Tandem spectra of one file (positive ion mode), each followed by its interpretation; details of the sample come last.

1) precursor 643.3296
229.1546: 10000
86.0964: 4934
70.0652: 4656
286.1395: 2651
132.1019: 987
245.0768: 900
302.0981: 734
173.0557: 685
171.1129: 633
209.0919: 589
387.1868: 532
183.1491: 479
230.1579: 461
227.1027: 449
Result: C28H47N6O11+; most likely C28H46N6O11 as [M+H]+. No structure assigned. Likely class: Polypeptides. Retention 3.0 min.
Fragment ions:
70.0652: C4H8N+
86.0964: C5H12N+
132.1019: C6H14NO2+
171.1129: C8H15N2O2+
173.0557: C6H9N2O4+
183.1491: C10H19N2O+
209.0919: C10H13N2O3+
227.1027: C10H15N2O4+
229.1546: C11H21N2O3+
245.0768: C9H13N2O6+
286.1395: C12H20N3O5+
302.0981: C11H16N3O7+

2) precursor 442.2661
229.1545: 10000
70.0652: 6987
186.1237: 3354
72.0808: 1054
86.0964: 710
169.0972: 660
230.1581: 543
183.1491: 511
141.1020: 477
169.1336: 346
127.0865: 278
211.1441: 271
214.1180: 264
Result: C20H36N5O6+; most likely C20H35N5O6 as [M+H]+. No structure assigned. Retention 3.1 min.
Fragment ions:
70.0652: C4H8N+
72.0808: C4H10N+
86.0964: C5H12N+
141.1020: C7H13N2O+
169.0972: C8H13N2O2+
183.1491: C10H19N2O+
186.1237: C8H16N3O2+
229.1545: C11H21N2O3+
Candidates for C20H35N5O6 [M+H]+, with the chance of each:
CCC(C)C(NC(=O)C1CCCN1C(=O)C(NC(=O)C(N)CC(N)=O)C(C)C)C(=O)O (in silico), p=10%
CC(C)CC(NC(=O)C1CCCN1C(=O)C(NC(=O)C(N)CC(N)=O)C(C)C)C(=O)O (in silico), p=5%
something else, p=85%

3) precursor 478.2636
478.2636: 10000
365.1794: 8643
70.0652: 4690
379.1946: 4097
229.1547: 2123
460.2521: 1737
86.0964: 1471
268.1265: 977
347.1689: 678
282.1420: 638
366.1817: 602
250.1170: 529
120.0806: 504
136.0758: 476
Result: C21H37N5NaO6+; most likely C21H37N5O6 as [M+Na]+. No structure assigned. Retention 3.1 min.
Fragment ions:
70.0652: C4H8N+
86.0964: C5H12N+
120.0806: C8H10N+
136.0758: C8H10NO+
229.1547: C11H21N2O3+
250.1170: C10H17N3NaO3+
268.1265: C10H19N3NaO4+
282.1420: C11H21N3NaO4+
347.1689: C15H24N4NaO4+
365.1794: C15H26N4NaO5+
379.1946: C16H28N4NaO5+ loss of C5H9NO
460.2521: C21H35N5NaO5+ loss of H2O
478.2636: C21H37N5NaO6+ (precursor)
Candidates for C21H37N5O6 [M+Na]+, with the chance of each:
CCC(C)C(NC(=O)C1CCCN1C(=O)C(NC(=O)C(N)CCC(N)=O)C(C)C)C(=O)O (in silico), p=10%
CC(C)CC(NC(=O)C1CCCN1C(=O)C(NC(=O)C(N)CCC(N)=O)C(C)C)C(=O)O (in silico), p=6%
something else, p=84%

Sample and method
Species named by the depositors: Mammalia
Mass spectrometer: Q Exactive
Preparation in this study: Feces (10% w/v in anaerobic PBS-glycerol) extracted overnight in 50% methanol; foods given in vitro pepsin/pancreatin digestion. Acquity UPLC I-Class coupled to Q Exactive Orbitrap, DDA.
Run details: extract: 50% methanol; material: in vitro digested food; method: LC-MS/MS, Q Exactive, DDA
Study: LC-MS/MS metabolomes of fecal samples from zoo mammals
